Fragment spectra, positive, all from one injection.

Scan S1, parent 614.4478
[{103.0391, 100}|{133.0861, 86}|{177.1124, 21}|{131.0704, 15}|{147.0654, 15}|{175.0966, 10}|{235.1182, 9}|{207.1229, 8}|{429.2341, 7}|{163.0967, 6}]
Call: Ion C30H64NO11+, likely [M+NH4]+ of C30H60O11; structure open. Elutes at 7.8 min.
Peaks:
- m/z 103.0391 C4H7O3+
- m/z 131.0704 C6H11O3+
- m/z 133.0861 C6H13O3+
- m/z 147.0654 C6H11O4+
- m/z 163.0967 C7H15O4+
- m/z 175.0966 C8H15O4+
- m/z 177.1124 C8H17O4+
- m/z 207.1229 C9H19O5+
- m/z 235.1182 C10H19O6+
- m/z 429.2341 C18H37O11+
Possible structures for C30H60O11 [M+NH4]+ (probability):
- 0.23 CCCCCCCCCCCCOCCOCCOCCOCCOCCOCCOCCOCCOCC(=O)O
- 0.19 CCCCCCCCOCCOCCOCCOCCOCCOCCOCCOCCOCC(=O)OC(C)(C)C
- 0.58 something else

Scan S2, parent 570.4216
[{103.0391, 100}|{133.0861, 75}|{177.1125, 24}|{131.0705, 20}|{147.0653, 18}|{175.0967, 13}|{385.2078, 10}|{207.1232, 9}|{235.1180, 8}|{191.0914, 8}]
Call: Ion C28H60NO10+, likely [M+NH4]+ of C28H56O10; structure open. Elutes at 7.8 min.
Peaks:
- m/z 103.0391 C4H7O3+
- m/z 131.0705 C6H11O3+
- m/z 133.0861 C6H13O3+
- m/z 147.0653 C6H11O4+
- m/z 175.0967 C8H15O4+
- m/z 177.1125 C8H17O4+
- m/z 191.0914 C8H15O5+
- m/z 207.1232 C9H19O5+
- m/z 235.1180 C10H19O6+
- m/z 385.2078 C16H33O10+
Possible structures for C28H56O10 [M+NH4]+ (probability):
- 0.06 CCCCCCCCOCCOCCOCCOCCOCCOCCOCCOCC(=O)OC(C)(C)C
- 0.06 CCCCCCCCCCCCOCCOCCOCCOCCOCCOCCOCCOCC(=O)O
- 0.03 CCCCCCCCCCCCOC(=O)COCCOCCOCCOCCOCCOCCOCCO (in silico)
- 0.85 something else

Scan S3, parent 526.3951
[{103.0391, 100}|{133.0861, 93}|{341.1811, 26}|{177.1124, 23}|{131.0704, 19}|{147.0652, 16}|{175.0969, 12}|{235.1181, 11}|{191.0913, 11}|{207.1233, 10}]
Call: Ion C26H56NO9+, likely [M+NH4]+ of C26H52O9; structure open. Class: Carboxylic acids and derivatives. Elutes at 7.8 min.
Peaks:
- m/z 103.0391 C4H7O3+
- m/z 131.0704 C6H11O3+
- m/z 133.0861 C6H13O3+
- m/z 147.0652 C6H11O4+
- m/z 175.0969 C8H15O4+
- m/z 177.1124 C8H17O4+
- m/z 191.0913 C8H15O5+
- m/z 207.1233 C9H19O5+
- m/z 235.1181 C10H19O6+
- m/z 341.1811 C14H29O9+

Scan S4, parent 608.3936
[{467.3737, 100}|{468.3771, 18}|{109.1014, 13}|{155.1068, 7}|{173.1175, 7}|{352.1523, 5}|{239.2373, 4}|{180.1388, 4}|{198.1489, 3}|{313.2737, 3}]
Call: Ion formula C30H59NO9P+; adduct and structure open. Class: Glycerophospholipids. Elutes at 7.9 min.
Peaks:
- m/z 109.1014 C8H13+
- m/z 155.1068 C9H15O2+
- m/z 173.1175 C9H17O3+
- m/z 352.1523 C14H27NO7P+
- m/z 467.3737 C28H51O5+

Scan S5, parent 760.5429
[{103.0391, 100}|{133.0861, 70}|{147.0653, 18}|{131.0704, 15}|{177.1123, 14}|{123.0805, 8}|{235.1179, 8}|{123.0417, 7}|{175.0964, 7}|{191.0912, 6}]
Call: Ion C37H78NO14+, likely [M+NH4]+ of C37H74O14; structure open. Elutes at 8.0 min.
Peaks:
- m/z 103.0391 C4H7O3+
- m/z 123.0805 C8H11O+
- m/z 131.0704 C6H11O3+
- m/z 133.0861 C6H13O3+
- m/z 147.0653 C6H11O4+
- m/z 175.0964 C8H15O4+
- m/z 177.1123 C8H17O4+
- m/z 191.0912 C8H15O5+
- m/z 235.1179 C10H19O6+
Possible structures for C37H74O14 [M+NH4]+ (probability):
- 0.18 CCCCCCCCCCCCCOCCOCCOCCOCCOCCOCCOCCOCCOCCOCCOCCOCC(=O)O
- 0.03 CCCCCCCCCCCCCOC(=O)COCCOCCOCCOCCOCCOCCOCCOCCOCCOCCOCCO (in silico)
- 0.79 something else

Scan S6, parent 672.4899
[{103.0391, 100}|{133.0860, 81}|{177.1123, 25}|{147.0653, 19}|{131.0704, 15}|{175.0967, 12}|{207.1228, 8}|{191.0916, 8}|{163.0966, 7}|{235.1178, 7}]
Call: Ion C33H70NO12+, likely [M+NH4]+ of C33H66O12; structure open. Elutes at 8.0 min.
Peaks:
- m/z 103.0391 C4H7O3+
- m/z 131.0704 C6H11O3+
- m/z 133.0860 C6H13O3+
- m/z 147.0653 C6H11O4+
- m/z 163.0966 C7H15O4+
- m/z 175.0967 C8H15O4+
- m/z 177.1123 C8H17O4+
- m/z 191.0916 C8H15O5+
- m/z 207.1228 C9H19O5+
- m/z 235.1178 C10H19O6+
Possible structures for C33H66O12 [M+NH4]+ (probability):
- 0.34 CCCCCCCCCCCCCOCCOCCOCCOCCOCCOCCOCCOCCOCCOCC(=O)O
- 0.04 CCCCCCCCCCCCCOC(=O)COCCOCCOCCOCCOCCOCCOCCOCCOCCO (in silico)
- 0.62 something else

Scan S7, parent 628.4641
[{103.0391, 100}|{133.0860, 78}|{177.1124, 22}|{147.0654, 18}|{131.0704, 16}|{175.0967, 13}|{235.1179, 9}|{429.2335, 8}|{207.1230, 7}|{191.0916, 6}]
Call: Ion C31H66NO11+, likely [M+NH4]+ of C31H62O11; structure open. Elutes at 8.0 min.
Peaks:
- m/z 103.0391 C4H7O3+
- m/z 131.0704 C6H11O3+
- m/z 133.0860 C6H13O3+
- m/z 147.0654 C6H11O4+
- m/z 175.0967 C8H15O4+
- m/z 177.1124 C8H17O4+
- m/z 191.0916 C8H15O5+
- m/z 207.1230 C9H19O5+
- m/z 235.1179 C10H19O6+
- m/z 429.2335 C18H37O11+
Possible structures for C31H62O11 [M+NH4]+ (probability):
- 0.19 CCCCCCCCCCCCCOCCOCCOCCOCCOCCOCCOCCOCCOCC(=O)O
- 0.81 something else

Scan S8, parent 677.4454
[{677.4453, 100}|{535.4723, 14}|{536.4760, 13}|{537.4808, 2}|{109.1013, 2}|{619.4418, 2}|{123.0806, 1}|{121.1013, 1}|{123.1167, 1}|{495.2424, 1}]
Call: Ion C33H66NaO12+, likely [M+Na]+ of C33H66O12; structure open. Class: Carboxylic acids and derivatives. This ion alone may not settle the call. Elutes at 8.0 min.
Peaks:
- m/z 109.1013 C8H13+
- m/z 121.1013 C9H13+
- m/z 123.0806 C8H11O+
- m/z 123.1167 C9H15+
- m/z 495.2424 C20H40NaO12+
- m/z 677.4453 C33H66NaO12+ (precursor)

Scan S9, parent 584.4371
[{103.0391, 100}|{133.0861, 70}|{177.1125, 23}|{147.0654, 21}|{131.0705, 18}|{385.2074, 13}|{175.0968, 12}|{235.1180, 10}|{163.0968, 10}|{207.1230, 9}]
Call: Ion C29H62NO10+, likely [M+NH4]+ of C29H58O10; structure open. Elutes at 8.0 min.
Peaks:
- m/z 103.0391 C4H7O3+
- m/z 131.0705 C6H11O3+
- m/z 133.0861 C6H13O3+
- m/z 147.0654 C6H11O4+
- m/z 163.0968 C7H15O4+
- m/z 175.0968 C8H15O4+
- m/z 177.1125 C8H17O4+
- m/z 207.1230 C9H19O5+
- m/z 235.1180 C10H19O6+
- m/z 385.2074 C16H33O10+
Possible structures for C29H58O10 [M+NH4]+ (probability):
- 0.21 CCCCCCCCCCCCCOCCOCCOCCOCCOCCOCCOCCOCC(=O)O
- 0.79 something else

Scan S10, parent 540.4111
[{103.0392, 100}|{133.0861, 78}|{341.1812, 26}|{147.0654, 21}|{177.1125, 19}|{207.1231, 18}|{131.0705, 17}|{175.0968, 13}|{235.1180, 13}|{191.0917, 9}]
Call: Ion C27H58NO9+, likely [M+NH4]+ of C27H54O9; structure open. Elutes at 8.0 min.
Peaks:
- m/z 103.0392 C4H7O3+
- m/z 131.0705 C6H11O3+
- m/z 133.0861 C6H13O3+
- m/z 147.0654 C6H11O4+
- m/z 175.0968 C8H15O4+
- m/z 177.1125 C8H17O4+
- m/z 191.0917 C8H15O5+
- m/z 207.1231 C9H19O5+
- m/z 235.1180 C10H19O6+
- m/z 341.1812 C14H29O9+

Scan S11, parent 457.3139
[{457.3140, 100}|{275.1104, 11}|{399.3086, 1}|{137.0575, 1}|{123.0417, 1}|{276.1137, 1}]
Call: Ion C23H46NaO7+, likely [M+Na]+ of C23H46O7; structure open. Elutes at 8.0 min.
Peaks:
- m/z 123.0417 C5H8NaO2+
- m/z 137.0575 C6H10NaO2+
- m/z 275.1104 C10H20NaO7+
- m/z 399.3086 C21H44NaO5+
- m/z 457.3140 C23H46NaO7+ (precursor)
Possible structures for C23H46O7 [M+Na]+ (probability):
- 0.26 CCCCCCCCCCCCCOCCOCCOCCOCCOCC(=O)O
- 0.74 something else

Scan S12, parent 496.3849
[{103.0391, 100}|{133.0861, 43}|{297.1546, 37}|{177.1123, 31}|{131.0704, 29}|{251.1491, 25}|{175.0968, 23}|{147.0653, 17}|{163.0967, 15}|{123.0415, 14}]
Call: Ion C25H54NO8+, likely [M+NH4]+ of C25H50O8; structure open. Elutes at 8.1 min.
Peaks:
- m/z 103.0391 C4H7O3+
- m/z 131.0704 C6H11O3+
- m/z 133.0861 C6H13O3+
- m/z 147.0653 C6H11O4+
- m/z 163.0967 C7H15O4+
- m/z 175.0968 C8H15O4+
- m/z 177.1123 C8H17O4+
- m/z 251.1491 C11H23O6+
- m/z 297.1546 C12H25O8+

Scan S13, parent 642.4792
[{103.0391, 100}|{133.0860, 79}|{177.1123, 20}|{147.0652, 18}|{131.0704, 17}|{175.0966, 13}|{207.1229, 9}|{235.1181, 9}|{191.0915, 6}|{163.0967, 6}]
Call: Ion C32H68NO11+, likely [M+NH4]+ of C32H64O11; structure open. Elutes at 8.2 min.
Peaks:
- m/z 103.0391 C4H7O3+
- m/z 131.0704 C6H11O3+
- m/z 133.0860 C6H13O3+
- m/z 147.0652 C6H11O4+
- m/z 163.0967 C7H15O4+
- m/z 175.0966 C8H15O4+
- m/z 177.1123 C8H17O4+
- m/z 191.0915 C8H15O5+
- m/z 207.1229 C9H19O5+
- m/z 235.1181 C10H19O6+
Possible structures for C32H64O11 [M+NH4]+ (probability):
- 0.07 CCCCCCCCCCCCCCOCCOCCOCCOCCOCCOCCOCCOCCOCC(=O)O
- 0.05 CCCCCCCCCCOCCOCCOCCOCCOCCOCCOCCOCCOCC(=O)OC(C)(C)C
- 0.88 something else

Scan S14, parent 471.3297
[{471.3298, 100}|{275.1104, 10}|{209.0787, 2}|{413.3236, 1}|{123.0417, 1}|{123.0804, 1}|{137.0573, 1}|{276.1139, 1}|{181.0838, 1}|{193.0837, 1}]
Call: Ion C24H48NaO7+, likely [M+Na]+ of C24H48O7; structure open. Elutes at 8.2 min.
Peaks:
- m/z 123.0417 C5H8NaO2+
- m/z 123.0804 C8H11O+
- m/z 137.0573 C6H10NaO2+
- m/z 181.0838 C8H14NaO3+
- m/z 275.1104 C10H20NaO7+
- m/z 413.3236 C22H46NaO5+
- m/z 471.3298 C24H48NaO7+ (precursor)
Possible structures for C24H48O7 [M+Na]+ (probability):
- 0.41 CCCCCCCCCCCCCCOCCOCCOCCOCCOCC(=O)O
- 0.59 something else

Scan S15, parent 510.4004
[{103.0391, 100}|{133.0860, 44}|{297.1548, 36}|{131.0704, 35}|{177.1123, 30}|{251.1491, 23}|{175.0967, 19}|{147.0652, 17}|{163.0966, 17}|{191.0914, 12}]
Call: Ion C26H56NO8+, likely [M+NH4]+ of C26H52O8; structure open. Elutes at 8.2 min.
Peaks:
- m/z 103.0391 C4H7O3+
- m/z 131.0704 C6H11O3+
- m/z 133.0860 C6H13O3+
- m/z 147.0652 C6H11O4+
- m/z 163.0966 C7H15O4+
- m/z 175.0967 C8H15O4+
- m/z 177.1123 C8H17O4+
- m/z 191.0914 C8H15O5+
- m/z 251.1491 C11H23O6+
- m/z 297.1548 C12H25O8+
Possible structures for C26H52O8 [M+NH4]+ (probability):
- 0.22 CCCCCCCCCCCCCCOCCOCCOCCOCCOCCOCC(=O)O
- 0.78 something else

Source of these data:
Sample origin: Pseudomonas sp. GV054
Instrument: Q Exactive
Run details: medium: R2A; strain: Pseudomonas sp. GV054; material: culture supernatant; extract: methanol-water (1:1); method: C18 reverse phase, positive mode, Q Exactive
Data set: Populus trees 153 microbial isolates
MassIVE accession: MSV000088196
